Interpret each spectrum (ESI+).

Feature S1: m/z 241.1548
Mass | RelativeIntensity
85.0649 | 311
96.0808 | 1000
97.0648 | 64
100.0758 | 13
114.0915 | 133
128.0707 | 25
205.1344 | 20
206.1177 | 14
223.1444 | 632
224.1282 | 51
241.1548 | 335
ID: The ion is C12H21N2O3+. Confidence 1.00. tR 1.2 min.
Annotated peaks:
  241.1548: precursor
  224.1282: C12H18NO3+ loss of NH3
  223.1444: C12H19N2O2+ loss of H2O
  114.0915: C6H12NO+ loss of C6H9NO2
  97.0648: C6H9O+ loss of C6H12N2O2
  96.0808: C6H10N+ loss of C6H11NO3
  85.0649: C5H9O+ loss of C7H12N2O2

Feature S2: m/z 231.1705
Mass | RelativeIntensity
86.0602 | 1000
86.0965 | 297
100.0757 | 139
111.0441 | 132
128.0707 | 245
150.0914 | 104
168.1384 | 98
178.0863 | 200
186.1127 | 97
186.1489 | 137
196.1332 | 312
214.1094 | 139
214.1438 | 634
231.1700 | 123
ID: Ion C11H23N2O3+, likely [M+H]+ of C11H22N2O3; structure open. Confidence 0.79. tR 1.1 min.
Annotated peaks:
  231.1700: precursor
  214.1438: C11H20NO3+ loss of NH3
  196.1332: C11H18NO2+ loss of H2O + NH3
  186.1489: C10H20NO2+ loss of CH3NO
  186.1127: C9H16NO3+ loss of C2H7N
  168.1384: C10H18NO+ loss of CH5NO2
  150.0914: C9H12NO+ loss of C2H11NO2
  128.0707: C6H10NO2+ loss of C5H13NO
  111.0441: C6H7O2+ loss of C5H16N2O
  100.0757: C5H10NO+ loss of C6H13NO2
  86.0965: C5H12N+ loss of C6H11NO3
  86.0602: C4H8NO+ loss of C7H15NO2

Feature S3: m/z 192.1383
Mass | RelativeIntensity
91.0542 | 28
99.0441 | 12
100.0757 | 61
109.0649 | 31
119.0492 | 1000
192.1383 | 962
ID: The ion is C12H18NO+. Class: Benzene and substituted derivatives. Confidence 1.00. tR 1.1 min.
Annotated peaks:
  192.1383: precursor
  119.0492: C8H7O+ loss of C4H11N
  100.0757: C5H10NO+ loss of C7H8

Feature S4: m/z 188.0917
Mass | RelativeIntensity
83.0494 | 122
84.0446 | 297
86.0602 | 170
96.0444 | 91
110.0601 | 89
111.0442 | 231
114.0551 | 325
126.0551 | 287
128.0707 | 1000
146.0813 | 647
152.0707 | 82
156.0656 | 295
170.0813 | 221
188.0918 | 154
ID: The ion is C8H14NO4+. Class: Organooxygen compounds. Confidence 1.00. tR 1.2 min.
Annotated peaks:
  188.0918: precursor
  170.0813: C8H12NO3+ loss of H2O
  156.0656: C7H10NO3+ loss of CH4O
  152.0707: C8H10NO2+ loss of 2 H2O
  146.0813: C6H12NO3+ loss of C2H2O
  128.0707: C6H10NO2+ loss of C2H4O2
  126.0551: C6H8NO2+ loss of C2H6O2
  114.0551: C5H8NO2+ loss of C3H6O2
  111.0442: C6H7O2+ loss of C2H7NO2
  110.0601: C6H8NO+ loss of C2H6O3
  96.0444: C5H6NO+ loss of C3H8O3
  86.0602: C4H8NO+ loss of C4H6O3
  84.0446: C4H6NO+ loss of C4H8O3
  83.0494: C5H7O+ loss of C3H7NO3

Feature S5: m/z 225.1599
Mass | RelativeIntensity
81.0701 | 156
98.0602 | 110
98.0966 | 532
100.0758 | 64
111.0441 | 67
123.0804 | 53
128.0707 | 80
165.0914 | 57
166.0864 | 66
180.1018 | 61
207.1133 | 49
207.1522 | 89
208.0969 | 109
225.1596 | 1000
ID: The ion is C12H21N2O2+. Confidence 0.97. tR 1.2 min.
Annotated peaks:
  225.1596: precursor
  180.1018: C10H14NO2+ loss of C2H7N
  166.0864: C9H12NO2+ loss of C3H9N
  165.0914: C10H13O2+ loss of C2H8N2
  128.0707: C6H10NO2+ loss of C6H11N
  123.0804: C8H11O+ loss of C4H10N2O
  111.0441: C6H7O2+ loss of C6H14N2
  100.0758: C5H10NO+ loss of C7H11NO
  98.0966: C6H12N+ loss of C6H9NO2
  98.0602: C5H8NO+ loss of C7H13NO
  81.0701: C6H9+ loss of C6H12N2O2

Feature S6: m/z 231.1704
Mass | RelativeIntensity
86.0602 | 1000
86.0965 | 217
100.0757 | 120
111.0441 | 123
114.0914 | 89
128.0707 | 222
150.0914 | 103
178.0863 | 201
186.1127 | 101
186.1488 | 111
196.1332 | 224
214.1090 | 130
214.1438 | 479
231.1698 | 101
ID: Ion C11H23N2O3+, likely [M+H]+ of C11H22N2O3; structure open. Confidence 0.79. tR 1.2 min.
Annotated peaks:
  231.1698: precursor
  214.1438: C11H20NO3+ loss of NH3
  196.1332: C11H18NO2+ loss of H2O + NH3
  186.1488: C10H20NO2+ loss of CH3NO
  186.1127: C9H16NO3+ loss of C2H7N
  150.0914: C9H12NO+ loss of C2H11NO2
  128.0707: C6H10NO2+ loss of C5H13NO
  114.0914: C6H12NO+ loss of C5H11NO2
  111.0441: C6H7O2+ loss of C5H16N2O
  100.0757: C5H10NO+ loss of C6H13NO2
  86.0965: C5H12N+ loss of C6H11NO3
  86.0602: C4H8NO+ loss of C7H15NO2

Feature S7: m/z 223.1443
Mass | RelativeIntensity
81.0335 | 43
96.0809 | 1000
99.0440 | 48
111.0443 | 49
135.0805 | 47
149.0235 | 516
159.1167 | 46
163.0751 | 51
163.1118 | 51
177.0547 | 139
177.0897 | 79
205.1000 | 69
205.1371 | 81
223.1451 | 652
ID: The ion is C12H19N2O2+. Another ion of the same compound would help confirm this. Confidence 0.94. tR 1.2 min.
Annotated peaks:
  223.1451: precursor
  163.1118: C11H15O+ loss of CH4N2O
  163.0751: C10H11O2+ loss of C2H8N2
  135.0805: C9H11O+ loss of C3H8N2O
  111.0443: C6H7O2+ loss of C6H12N2
  99.0440: C5H7O2+ loss of C7H12N2
  96.0809: C6H10N+ loss of C6H9NO2
  81.0335: C5H5O+ loss of C7H14N2O

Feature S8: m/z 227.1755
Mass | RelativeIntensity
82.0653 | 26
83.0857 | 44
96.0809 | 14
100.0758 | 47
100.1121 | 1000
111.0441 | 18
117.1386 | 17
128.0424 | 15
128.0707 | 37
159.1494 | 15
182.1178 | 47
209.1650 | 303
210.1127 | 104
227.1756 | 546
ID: The ion is C12H23N2O2+. Confidence 1.00. tR 1.2 min.
Annotated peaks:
  227.1756: precursor
  209.1650: C12H21N2O+ loss of H2O
  182.1178: C10H16NO2+ loss of C2H7N
  100.1121: C6H14N+ loss of C6H9NO2
  100.0758: C5H10NO+ loss of C7H13NO
  83.0857: C6H11+ loss of C6H12N2O2

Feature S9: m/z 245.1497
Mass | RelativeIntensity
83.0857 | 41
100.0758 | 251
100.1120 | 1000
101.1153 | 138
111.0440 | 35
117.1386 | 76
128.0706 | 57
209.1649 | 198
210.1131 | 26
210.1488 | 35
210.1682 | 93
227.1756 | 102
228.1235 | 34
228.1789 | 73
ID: The ion is C11H21N2O4+. Confidence 1.00. tR 1.2 min.
Annotated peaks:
  128.0706: C6H10NO2+ loss of C5H11NO2
  117.1386: C6H17N2+ loss of C5H4O4
  100.1120: C6H14N+ loss of C5H7NO4
  100.0758: C5H10NO+ loss of C6H11NO3
  83.0857: C6H11+ loss of C5H10N2O4

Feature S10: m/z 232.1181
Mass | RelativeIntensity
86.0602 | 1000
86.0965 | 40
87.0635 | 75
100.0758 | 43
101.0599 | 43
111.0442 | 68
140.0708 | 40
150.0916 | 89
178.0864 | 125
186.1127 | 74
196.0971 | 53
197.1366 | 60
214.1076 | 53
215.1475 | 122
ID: Ion C10H18NO5+, likely [M+H]+ of C10H17NO5; structure open. Class: Carboxylic acids and derivatives. Confidence 0.95. tR 1.2 min.
Ranked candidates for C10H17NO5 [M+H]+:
  6-(3-carboxypropylamino)-6-oxohexanoic acid, O=C(O)CCCCC(=O)NCCCC(=O)O (in silico) 0.15
  other 0.85
Annotated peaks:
  214.1076: C10H16NO4+ loss of H2O
  196.0971: C10H14NO3+ loss of 2 H2O
  186.1127: C9H16NO3+ loss of CH2O2
  178.0864: C10H12NO2+ loss of 3 H2O
  150.0916: C9H12NO+ loss of CH6O4
  140.0708: C7H10NO2+ loss of C3H8O3
  111.0442: C6H7O2+ loss of C4H11NO3
  101.0599: C5H9O2+ loss of C5H9NO3
  100.0758: C5H10NO+ loss of C5H8O4
  86.0602: C4H8NO+ loss of C6H10O4

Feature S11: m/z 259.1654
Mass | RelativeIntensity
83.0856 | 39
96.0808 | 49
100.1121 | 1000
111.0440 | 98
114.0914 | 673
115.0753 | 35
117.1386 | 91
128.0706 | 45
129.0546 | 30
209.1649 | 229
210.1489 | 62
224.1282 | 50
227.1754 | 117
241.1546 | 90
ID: Ion C12H23N2O4+, likely [M+H]+ of C12H22N2O4; structure open. Class: Fatty Acyls. Confidence 0.98. tR 1.2 min.
Annotated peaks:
  241.1546: C12H21N2O3+ loss of H2O
  224.1282: C12H18NO3+ loss of H2O + NH3
  128.0706: C6H10NO2+ loss of C6H13NO2
  117.1386: C6H17N2+ loss of C6H6O4
  114.0914: C6H12NO+ loss of C6H11NO3
  111.0440: C6H7O2+ loss of C6H16N2O2
  100.1121: C6H14N+ loss of C6H9NO4
  96.0808: C6H10N+ loss of C6H13NO4

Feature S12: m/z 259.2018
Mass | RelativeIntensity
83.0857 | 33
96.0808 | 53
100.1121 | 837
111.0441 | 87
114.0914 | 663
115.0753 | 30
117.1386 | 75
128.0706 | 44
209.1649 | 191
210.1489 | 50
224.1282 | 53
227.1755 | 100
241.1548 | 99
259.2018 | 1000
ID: Ion C13H27N2O3+, likely [M+H]+ of C13H26N2O3; structure open. Class: Fatty Acyls. Confidence 0.97. tR 1.2 min.
Annotated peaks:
  259.2018: precursor
  227.1755: C12H23N2O2+ loss of CH4O
  210.1489: C12H20NO2+ loss of CH7NO
  209.1649: C12H21N2O+ loss of CH6O2
  128.0706: C6H10NO2+ loss of C7H17NO
  117.1386: C6H17N2+ loss of C7H10O3
  114.0914: C6H12NO+ loss of C7H15NO2
  111.0441: C6H7O2+ loss of C7H20N2O
  100.1121: C6H14N+ loss of C7H13NO3
  96.0808: C6H10N+ loss of C7H17NO3

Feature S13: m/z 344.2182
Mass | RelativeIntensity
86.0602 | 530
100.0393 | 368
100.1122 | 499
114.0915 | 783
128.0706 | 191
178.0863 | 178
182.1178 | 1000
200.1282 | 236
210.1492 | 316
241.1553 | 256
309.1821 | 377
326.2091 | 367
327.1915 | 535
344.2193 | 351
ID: Ion C16H30N3O5+, likely [M+H]+ of C16H29N3O5; structure open. Confidence 0.90. tR 1.2 min.
Annotated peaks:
  344.2193: precursor
  327.1915: C16H27N2O5+ loss of NH3
  309.1821: C16H25N2O4+ loss of H2O + NH3
  241.1553: C12H21N2O3+ loss of C4H9NO2
  210.1492: C12H20NO2+ loss of C4H10N2O3
  200.1282: C10H18NO3+ loss of C6H12N2O2
  182.1178: C10H16NO2+ loss of C6H14N2O3
  178.0863: C10H12NO2+ loss of C6H18N2O3
  128.0706: C6H10NO2+
  114.0915: C6H12NO+
  100.1122: C6H14N+
  100.0393: C4H6NO2+
  86.0602: C4H8NO+

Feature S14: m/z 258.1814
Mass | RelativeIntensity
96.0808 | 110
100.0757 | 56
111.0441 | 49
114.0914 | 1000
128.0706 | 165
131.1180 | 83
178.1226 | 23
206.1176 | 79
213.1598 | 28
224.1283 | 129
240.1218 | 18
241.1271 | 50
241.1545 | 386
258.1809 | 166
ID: Ion C12H24N3O3+, likely [M+H]+ of C12H23N3O3; structure open. Class: Fatty Acyls. Confidence 0.97. tR 1.1 min.
Ranked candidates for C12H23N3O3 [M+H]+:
  NC(=O)CCCCCNC(=O)CCCCC(N)=O (in silico) 0.18
  other 0.82
Annotated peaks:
  258.1809: precursor
  241.1545: C12H21N2O3+ loss of NH3
  131.1180: C6H15N2O+ loss of C6H9NO2
  128.0706: C6H10NO2+ loss of C6H14N2O
  114.0914: C6H12NO+ loss of C6H12N2O2
  111.0441: C6H7O2+ loss of C6H17N3O
  100.0757: C5H10NO+ loss of C7H14N2O2
  96.0808: C6H10N+ loss of C6H14N2O3

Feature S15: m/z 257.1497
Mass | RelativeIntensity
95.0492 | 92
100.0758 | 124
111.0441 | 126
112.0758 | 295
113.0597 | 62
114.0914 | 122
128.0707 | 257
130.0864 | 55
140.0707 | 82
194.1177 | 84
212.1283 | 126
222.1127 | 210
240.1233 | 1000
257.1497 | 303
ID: The ion is C12H21N2O4+. Confidence 0.99. tR 1.2 min.
Annotated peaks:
  257.1497: precursor
  240.1233: C12H18NO4+ loss of NH3
  222.1127: C12H16NO3+ loss of H2O + NH3
  212.1283: C11H18NO3+ loss of CH3NO
  194.1177: C11H16NO2+ loss of CH5NO2
  140.0707: C7H10NO2+ loss of C5H11NO2
  130.0864: C6H12NO2+ loss of C6H9NO2
  128.0707: C6H10NO2+ loss of C6H11NO2
  114.0914: C6H12NO+ loss of C6H9NO3
  113.0597: C6H9O2+ loss of C6H12N2O2
  112.0758: C6H10NO+ loss of C6H11NO3
  111.0441: C6H7O2+ loss of C6H14N2O2
  100.0758: C5H10NO+ loss of C7H11NO3
  95.0492: C6H7O+ loss of C6H14N2O3

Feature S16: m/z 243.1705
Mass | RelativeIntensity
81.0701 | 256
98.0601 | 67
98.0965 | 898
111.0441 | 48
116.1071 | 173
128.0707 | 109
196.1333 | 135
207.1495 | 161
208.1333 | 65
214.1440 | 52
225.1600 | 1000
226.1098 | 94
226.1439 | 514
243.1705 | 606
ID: The ion is C12H23N2O3+. Confidence 0.99. tR 1.1 min.
Annotated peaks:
  243.1705: precursor
  226.1439: C12H20NO3+ loss of NH3
  225.1600: C12H21N2O2+ loss of H2O
  214.1440: C11H20NO3+ loss of CH3N
  208.1333: C12H18NO2+ loss of H2O + NH3
  207.1495: C12H19N2O+ loss of 2 H2O
  196.1333: C11H18NO2+ loss of CH5NO
  128.0707: C6H10NO2+ loss of C6H13NO
  116.1071: C6H14NO+ loss of C6H9NO2
  111.0441: C6H7O2+ loss of C6H16N2O
  98.0965: C6H12N+ loss of C6H11NO3
  98.0601: C5H8NO+ loss of C7H15NO2
  81.0701: C6H9+ loss of C6H14N2O3

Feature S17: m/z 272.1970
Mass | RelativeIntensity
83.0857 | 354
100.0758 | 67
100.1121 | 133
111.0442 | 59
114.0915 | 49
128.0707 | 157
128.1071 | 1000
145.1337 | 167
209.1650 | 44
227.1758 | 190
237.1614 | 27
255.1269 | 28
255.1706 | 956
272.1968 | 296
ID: The ion is C13H26N3O3+. Class: Carboxylic acids and derivatives. Confidence 0.96. tR 1.2 min.
Annotated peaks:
  272.1968: precursor
  255.1706: C13H23N2O3+ loss of NH3
  227.1758: C12H23N2O2+ loss of CH3NO
  209.1650: C12H21N2O+ loss of CH5NO2
  145.1337: C7H17N2O+ loss of C6H9NO2
  128.1071: C7H14NO+ loss of C6H12N2O2
  128.0707: C6H10NO2+ loss of C7H16N2O
  114.0915: C6H12NO+ loss of C7H14N2O2
  111.0442: C6H7O2+ loss of C7H19N3O
  100.1121: C6H14N+ loss of C7H12N2O3
  100.0758: C5H10NO+ loss of C8H16N2O2
  83.0857: C6H11+ loss of C7H15N3O3

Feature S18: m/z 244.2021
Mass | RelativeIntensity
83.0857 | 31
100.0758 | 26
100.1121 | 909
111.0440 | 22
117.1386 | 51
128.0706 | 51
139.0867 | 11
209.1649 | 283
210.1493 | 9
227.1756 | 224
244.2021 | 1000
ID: The ion is C12H26N3O2+. Confidence 1.00. tR 1.2 min.
Annotated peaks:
  244.2021: precursor
  227.1756: C12H23N2O2+ loss of NH3
  209.1649: C12H21N2O+ loss of H2O + NH3
  128.0706: C6H10NO2+ loss of C6H16N2
  117.1386: C6H17N2+ loss of C6H9NO2
  100.1121: C6H14N+ loss of C6H12N2O2

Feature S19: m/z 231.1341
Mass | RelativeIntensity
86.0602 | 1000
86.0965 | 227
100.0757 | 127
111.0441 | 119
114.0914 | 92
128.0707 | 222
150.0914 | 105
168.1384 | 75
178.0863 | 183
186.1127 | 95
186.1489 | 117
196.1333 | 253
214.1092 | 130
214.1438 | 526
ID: Ion C10H19N2O4+, likely [M+H]+ of C10H18N2O4; structure open. Class: Carboxylic acids and derivatives. Confidence 0.97. tR 1.2 min.
Annotated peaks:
  186.1127: C9H16NO3+ loss of CH3NO
  178.0863: C10H12NO2+ loss of 2 H2O + NH3
  150.0914: C9H12NO+ loss of CH7NO3
  128.0707: C6H10NO2+ loss of C4H9NO2
  114.0914: C6H12NO+ loss of C4H7NO3
  111.0441: C6H7O2+ loss of C4H12N2O2
  100.0757: C5H10NO+ loss of C5H9NO3
  86.0965: C5H12N+ loss of C5H7NO4
  86.0602: C4H8NO+ loss of C6H11NO3

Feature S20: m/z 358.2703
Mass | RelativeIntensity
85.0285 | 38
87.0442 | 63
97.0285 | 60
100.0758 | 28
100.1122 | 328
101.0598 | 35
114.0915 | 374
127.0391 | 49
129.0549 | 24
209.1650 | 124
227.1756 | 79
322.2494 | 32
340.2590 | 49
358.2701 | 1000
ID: Ion C18H36N3O4+, likely [M+H]+ of C18H35N3O4; structure open. Confidence 0.93. tR 1.2 min.
Ranked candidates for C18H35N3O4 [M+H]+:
  6-[6-(6-aminohexanoylamino)hexanoylamino]hexanoic acid, NCCCCCC(=O)NCCCCCC(=O)NCCCCCC(=O)O 0.06
  NCCCCCCNC(=O)CCCCC(=O)NCCCCCC(=O)O (in silico) 0.05
  other 0.89
Annotated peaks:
  358.2701: precursor
  340.2590: C18H34N3O3+ loss of H2O
  322.2494: C18H32N3O2+ loss of 2 H2O
  227.1756: C12H23N2O2+ loss of C6H13NO2
  209.1650: C12H21N2O+ loss of C6H15NO3
  129.0549: C6H9O3+
  127.0391: C6H7O3+
  114.0915: C6H12NO+
  101.0598: C5H9O2+
  100.1122: C6H14N+
  100.0758: C5H10NO+
  97.0285: C5H5O2+
  87.0442: C4H7O2+
  85.0285: C4H5O2+

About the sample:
Source given for the study: environmental samples
Mass spectrometer: Q Exactive
Study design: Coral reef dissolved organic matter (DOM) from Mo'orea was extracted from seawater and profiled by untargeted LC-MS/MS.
Setting: coral reef, Mo'orea
Method: Q Exactive LC-MS/MS, PPL extract
Material: seawater DOM (PPL extract)
Project: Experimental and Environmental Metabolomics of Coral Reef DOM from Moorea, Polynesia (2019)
